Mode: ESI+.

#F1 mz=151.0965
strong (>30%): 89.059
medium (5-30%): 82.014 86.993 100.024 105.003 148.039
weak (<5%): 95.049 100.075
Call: C6H15O4+; most likely C6H14O4 as [M+H]+. No structure assigned. Retention time: 1.3 min.
Peak assignments: 89.059: C4H9O2+ (loss of C2H6O2)
Possible structures for C6H14O4 [M+H]+ (probability): Triethylene glycol, OCCOCCOCCO: 49% | none of these: 51%

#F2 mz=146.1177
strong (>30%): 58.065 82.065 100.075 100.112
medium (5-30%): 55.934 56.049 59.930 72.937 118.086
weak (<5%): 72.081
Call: Composition C7H16NO2+; not identified further. Retention time: 1.4 min.
Peak assignments: 118.086: C5H12NO2+ (loss of C2H4) | 100.112: C6H14N+ (loss of CH2O2) | 100.075: C5H10NO+ (loss of C2H6O) | 82.065: C5H8N+ (loss of C2H8O2) | 72.081: C4H10N+ (loss of C3H6O2) | 58.065: C3H8N+ (loss of C4H8O2) | 56.049: C3H6N+ (loss of C4H10O2)

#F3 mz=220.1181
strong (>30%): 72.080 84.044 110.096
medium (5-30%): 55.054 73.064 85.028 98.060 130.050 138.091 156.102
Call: C9H18NO5+; most likely C9H17NO5 as [M+H]+. No structure assigned. Retention time: 0.9 min.
Peak assignments: 156.102: C8H14NO2+ (loss of CH2O2 + H2O) | 138.091: C8H12NO+ (loss of CH6O4) | 130.050: C5H8NO3+ (loss of C4H10O2) | 110.096: C7H12N+ | 98.060: C5H8NO+ | 85.028: C4H5O2+ | 84.044: C4H6NO+ | 73.064: C4H9O+ | 72.080: C4H10N+ | 55.054: C4H7+

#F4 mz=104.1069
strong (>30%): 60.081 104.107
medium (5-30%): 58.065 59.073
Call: [M]+ of C5H14NO: Choline, C[N+](C)(C)CCO. Retention time: 0.8 min.
Peak assignments: 104.107: C5H14NO+ (precursor) | 60.081: C3H10N+ protonated trimethylamine | 58.065: C3H8N+ dimethyliminium
Possible structures for C5H14NO [M]+ (probability): Choline, C[N+](C)(C)CCO: 93% | none of these: 7%

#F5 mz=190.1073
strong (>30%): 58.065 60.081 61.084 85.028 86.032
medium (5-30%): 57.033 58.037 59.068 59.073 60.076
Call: Composition C8H16NO4+; not identified further. Retention time: 0.9 min.
Peak assignments: 85.028: C4H5O2+ | 60.081: C3H10N+ | 58.065: C3H8N+ | 57.033: C3H5O+

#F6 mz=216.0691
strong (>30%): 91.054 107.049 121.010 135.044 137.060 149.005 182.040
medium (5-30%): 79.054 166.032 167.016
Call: C9H14NO3S+; most likely C9H13NO3S as [M+H]+. No structure assigned. Retention time: 1.2 min.
Peak assignments: 182.040: C9H10O2S+• | 167.016: C8H7O2S+ (loss of CH7NO) | 166.032: C8H8NOS+ (loss of CH6O2) | 149.005: C8H5OS+ (loss of CH9NO2) | 137.060: C8H9O2+ (loss of CH5NOS) | 135.044: C8H7O2+ (loss of CH7NOS) | 121.010: C7H5S+ (loss of C2H9NO3) | 107.049: C7H7O+ | 91.054: C7H7+ | 79.054: C6H7+

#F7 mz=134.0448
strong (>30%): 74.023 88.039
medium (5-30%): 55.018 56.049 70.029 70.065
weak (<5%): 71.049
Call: Aspartic acid, C4H7NO4, [M+H]+, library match (level 2). SMILES NC(CC(=O)O)C(=O)O. Retention time: 0.8 min.
Peak assignments: 88.039: C3H6NO2+ (loss of CH2O2) | 74.023: C2H4NO2+ (loss of C2H4O2) | 70.029: C3H4NO+ (loss of CH2O2 + H2O)

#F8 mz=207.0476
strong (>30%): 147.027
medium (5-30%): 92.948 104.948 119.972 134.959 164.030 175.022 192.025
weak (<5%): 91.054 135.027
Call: Unknown. Retention time: 1.3 min.

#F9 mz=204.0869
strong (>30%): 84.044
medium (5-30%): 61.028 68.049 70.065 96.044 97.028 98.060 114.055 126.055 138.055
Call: Composition C8H14NO5+; not identified further. Retention time: 0.8 min.
Peak assignments: 138.055: C7H8NO2+ (loss of CH6O3) | 126.055: C6H8NO2+ (loss of C2H6O3) | 114.055: C5H8NO2+ (loss of C3H6O3) | 98.060: C5H8NO+ | 97.028: C5H5O2+ | 96.044: C5H6NO+ | 84.044: C4H6NO+ | 70.065: C4H8N+ | 68.049: C4H6N+ | 61.028: C2H5O2+

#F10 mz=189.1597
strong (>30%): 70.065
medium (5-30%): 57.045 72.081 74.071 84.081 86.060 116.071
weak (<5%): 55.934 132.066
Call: Composition C9H21N2O2+; not identified further. Retention time: 0.8 min.
Peak assignments: 116.071: C5H10NO2+ (loss of C4H11N) | 86.060: C4H8NO+ | 84.081: C5H10N+ | 72.081: C4H10N+ | 70.065: C4H8N+ | 57.045: C2H5N2+

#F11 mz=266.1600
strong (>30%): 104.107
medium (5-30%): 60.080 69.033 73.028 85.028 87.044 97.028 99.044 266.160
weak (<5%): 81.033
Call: C11H24NO6+; most likely C11H24NO6 as [M]+. No structure assigned. Retention time: 0.8 min.
Peak assignments: 266.160: C11H24NO6+ (precursor) | 104.107: C5H14NO+ | 99.044: C5H7O2+ | 97.028: C5H5O2+ | 87.044: C4H7O2+ | 85.028: C4H5O2+ | 81.033: C5H5O+ | 73.028: C3H5O2+ | 69.033: C4H5O+ | 60.080: C3H10N+
Possible structures for C11H24NO6 [M]+ (probability): C[N+](C)(C)CCOC1OC(CO)C(O)C(O)C1O: 49% | C[N+](C)(C)CCOC1(CO)OC(CO)C(O)C1O (in silico): 5% | none of these: 46%

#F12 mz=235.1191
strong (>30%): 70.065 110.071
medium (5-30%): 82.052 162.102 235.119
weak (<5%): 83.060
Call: [M+H]+ of Cyclo(his-pro) (C11H14N4O2); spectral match. C1CC2C(=O)NC(Cc3cnc[nH]3)C(=O)N2C1. Retention time: 1.0 min.
Peak assignments: 235.119: C11H15N4O2+ (precursor) | 162.102: C9H12N3+ (loss of C2H3NO2) | 110.071: C5H8N3+ | 83.060: C4H7N2+ | 70.065: C4H8N+

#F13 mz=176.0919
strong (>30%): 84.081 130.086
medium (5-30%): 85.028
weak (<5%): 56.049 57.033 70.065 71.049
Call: C7H14NO4+; most likely C7H13NO4 as [M+H]+. No structure assigned. Likely class: Carboxylic acids and derivatives. Retention time: 0.9 min.
Peak assignments: 130.086: C6H12NO2+ (loss of CH2O2) | 85.028: C4H5O2+ (loss of C3H9NO2) | 84.081: C5H10N+ (loss of C2H4O4) | 70.065: C4H8N+

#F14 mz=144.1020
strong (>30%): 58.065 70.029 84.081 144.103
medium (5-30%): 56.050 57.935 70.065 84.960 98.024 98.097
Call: Composition C7H14NO2+; not identified further. Retention time: 0.9 min.
Peak assignments: 144.103: C7H14NO2+ (precursor) | 98.097: C6H12N+ (loss of CH2O2) | 84.081: C5H10N+ (loss of C2H4O2) | 70.065: C4H8N+ (loss of C3H6O2) | 70.029: C3H4NO+ (loss of C4H10O) | 58.065: C3H8N+ (loss of C4H6O2) | 56.050: C3H6N+ (loss of C4H8O2)

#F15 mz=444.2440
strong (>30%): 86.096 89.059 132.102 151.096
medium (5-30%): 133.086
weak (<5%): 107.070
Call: The ion is best explained as C18H38NO11+. Retention time: 1.3 min.
Peak assignments: 151.096: C6H15O4+ | 133.086: C6H13O3+ | 89.059: C4H9O2+

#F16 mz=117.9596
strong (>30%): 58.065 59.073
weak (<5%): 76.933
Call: Unknown. Retention time: 1.1 min.

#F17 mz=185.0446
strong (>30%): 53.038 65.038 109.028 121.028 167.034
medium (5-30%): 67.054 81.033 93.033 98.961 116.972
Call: C8H9O5+; most likely C8H8O5 as [M+H]+. No structure assigned. Retention time: 1.3 min.
Peak assignments: 167.034: C8H7O4+ (loss of H2O) | 121.028: C7H5O2+ (loss of CH2O2 + H2O) | 109.028: C6H5O2+ (loss of C2H4O3) | 93.033: C6H5O+ (loss of C2H4O4) | 81.033: C5H5O+ | 67.054: C5H7+ | 65.038: C5H5+ | 53.038: C4H5+

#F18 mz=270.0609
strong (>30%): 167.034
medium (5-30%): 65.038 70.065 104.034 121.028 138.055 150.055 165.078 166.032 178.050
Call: Best formula C11H11NO7 as [M+H]+; not identified further. Retention time: 1.3 min.
Peak assignments: 178.050: C9H8NO3+ (loss of C2H4O4) | 167.034: C8H7O4+ | 165.078: C9H11NO2+• | 150.055: C8H8NO2+ | 138.055: C7H8NO2+ | 121.028: C7H5O2+ | 104.034: C3H6NO3+ | 70.065: C4H8N+ | 65.038: C5H5+

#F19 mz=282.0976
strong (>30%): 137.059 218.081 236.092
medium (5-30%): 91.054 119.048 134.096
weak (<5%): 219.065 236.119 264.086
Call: C13H16NO6+; most likely C13H15NO6 as [M+H]+. No structure assigned. Retention time: 1.0 min.
Peak assignments: 264.086: C13H14NO5+ (loss of H2O) | 236.092: C12H14NO4+ (loss of CH2O2) | 219.065: C12H11O4+ (loss of CH5NO2) | 218.081: C12H12NO3+ (loss of CH2O2 + H2O) | 137.059: C8H9O2+ | 134.096: C9H12N+ | 119.048: C8H7O+ | 91.054: C7H7+
Possible structures for C13H15NO6 [M+H]+ (probability): O=C(O)CCC(=NCCc1ccc(O)c(O)c1)C(=O)O (in silico): 9% | O=C(O)C(Cc1ccc(O)c(O)c1)N1CC(O)CC1=O: 8% | O=C(CCC(=O)C(=O)O)NCCc1ccc(O)c(O)c1 (in silico): 4% | C=CC1=C(C=CO)C(=O)N(C(CCC(=O)O)C(=O)O)C1: 3% | none of these: 76%

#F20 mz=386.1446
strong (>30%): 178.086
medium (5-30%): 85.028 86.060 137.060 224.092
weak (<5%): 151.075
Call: Composition C17H24NO9+; not identified further. Retention time: 0.9 min.
Peak assignments: 224.092: C11H14NO4+ | 178.086: C10H12NO2+ | 137.060: C8H9O2+ | 86.060: C4H8NO+ | 85.028: C4H5O2+

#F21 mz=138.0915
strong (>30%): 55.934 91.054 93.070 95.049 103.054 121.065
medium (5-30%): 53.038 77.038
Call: Composition C8H12NO+; not identified further. Retention time: 1.2 min.
Peak assignments: 121.065: C8H9O+ (loss of NH3) | 103.054: C8H7+ (loss of H2O + NH3) | 95.049: C6H7O+ (loss of C2H5N) | 93.070: C7H9+ (loss of CH3NO) | 91.054: C7H7+ (loss of CH5NO) | 77.038: C6H5+ (loss of C2H7NO) | 53.038: C4H5+ (loss of C4H7NO)

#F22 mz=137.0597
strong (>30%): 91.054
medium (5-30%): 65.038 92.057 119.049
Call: Composition C8H9O2+; not identified further. Possibly formed in the source. Possibly an in-source product of F19. Retention time: 1.0 min.
Peak assignments: 119.049: C8H7O+ (loss of H2O) | 91.054: C7H7+ (loss of CH2O2) | 65.038: C5H5+ (loss of C3H4O2)

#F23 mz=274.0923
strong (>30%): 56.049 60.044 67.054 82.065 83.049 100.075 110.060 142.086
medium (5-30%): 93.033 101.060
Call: Tentative composition C11H16NO7+. Retention time: 1.3 min.
Peak assignments: 142.086: C7H12NO2+ | 110.060: C6H8NO+ | 101.060: C5H9O2+ | 100.075: C5H10NO+ | 93.033: C6H5O+ | 83.049: C5H7O+ | 82.065: C5H8N+ | 67.054: C5H7+ | 60.044: C2H6NO+ | 56.049: C3H6N+

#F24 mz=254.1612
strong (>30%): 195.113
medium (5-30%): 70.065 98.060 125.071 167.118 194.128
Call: C11H20N5O2+; most likely C11H19N5O2 as [M+H]+. No structure assigned. Retention time: 1.3 min.
Peak assignments: 195.113: C10H15N2O2+ (loss of CH5N3) | 194.128: C10H16N3O+ (loss of CH4N2O) | 167.118: C9H15N2O+ (loss of C2H5N3O) | 125.071: C6H9N2O+ | 98.060: C5H8NO+ | 70.065: C4H8N+
Possible structures for C11H19N5O2 [M+H]+ (probability): Verpacamide A, NC(N)=NCCCC1NC(=O)C2CCCN2C1=O: 51% | none of these: 49%

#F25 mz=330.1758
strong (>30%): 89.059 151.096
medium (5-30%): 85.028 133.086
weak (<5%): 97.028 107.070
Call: Composition C12H28NO9+; not identified further. Likely class: Organooxygen compounds. Retention time: 1.3 min.
Peak assignments: 151.096: C6H15O4+ | 133.086: C6H13O3+ | 89.059: C4H9O2+ | 85.028: C4H5O2+

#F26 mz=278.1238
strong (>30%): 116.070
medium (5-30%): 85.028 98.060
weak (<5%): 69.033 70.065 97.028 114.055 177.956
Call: C11H20NO7+; most likely C11H19NO7 as [M+H]+. No structure assigned. Likely class: Organooxygen compounds. Retention time: 1.0 min.
Peak assignments: 116.070: C5H10NO2+ | 98.060: C5H8NO+ | 85.028: C4H5O2+ | 70.065: C4H8N+ | 69.033: C4H5O+

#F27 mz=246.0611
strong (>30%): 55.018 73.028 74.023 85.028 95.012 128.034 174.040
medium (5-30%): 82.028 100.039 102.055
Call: Composition C9H12NO7+; not identified further. Retention time: 0.9 min.
Peak assignments: 174.040: C6H8NO5+ (loss of C3H4O2) | 128.034: C5H6NO3+ | 102.055: C4H8NO2+ | 100.039: C4H6NO2+ | 95.012: C5H3O2+ | 85.028: C4H5O2+ | 82.028: C4H4NO+ | 74.023: C2H4NO2+ | 73.028: C3H5O2+ | 55.018: C3H3O+

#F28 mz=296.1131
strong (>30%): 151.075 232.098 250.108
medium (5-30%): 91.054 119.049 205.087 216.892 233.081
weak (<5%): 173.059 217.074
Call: Composition C14H18NO6+; not identified further. Retention time: 1.4 min.
Peak assignments: 233.081: C13H13O4+ (loss of CH5NO2) | 151.075: C9H11O2+ | 119.049: C8H7O+ | 91.054: C7H7+

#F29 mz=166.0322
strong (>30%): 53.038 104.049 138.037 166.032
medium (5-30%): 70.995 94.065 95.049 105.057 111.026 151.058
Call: Tentative composition C8H8NOS+. Retention time: 1.3 min.
Peak assignments: 166.032: C8H8NOS+ (precursor) | 138.037: C7H8NS+ (loss of CO) | 111.026: C6H7S+ (loss of C2HNO) | 105.057: C7H7N+• | 104.049: C7H6N+ (loss of CH2OS) | 95.049: C6H7O+ (loss of C2HNS) | 94.065: C6H8N+ (loss of C2OS) | 70.995: C3H3S+ (loss of C5H5NO) | 53.038: C4H5+

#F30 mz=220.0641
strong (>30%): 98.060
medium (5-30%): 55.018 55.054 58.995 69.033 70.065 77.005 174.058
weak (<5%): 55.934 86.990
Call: Composition C8H14NO4S+; not identified further. Retention time: 1.4 min.
Peak assignments: 174.058: C7H12NO2S+ (loss of CH2O2) | 98.060: C5H8NO+ | 86.990: C3H3OS+ | 77.005: C2H5OS+ | 70.065: C4H8N+ | 69.033: C4H5O+ | 58.995: C2H3S+ | 55.054: C4H7+ | 55.018: C3H3O+

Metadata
Source: Piper
Mass spectrometer: Orbitrap ID-X
Preparation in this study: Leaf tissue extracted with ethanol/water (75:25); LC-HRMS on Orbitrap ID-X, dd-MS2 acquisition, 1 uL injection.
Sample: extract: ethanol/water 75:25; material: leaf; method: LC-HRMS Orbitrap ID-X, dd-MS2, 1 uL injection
Title: Piper Plants LC-HRMS Screening
Repository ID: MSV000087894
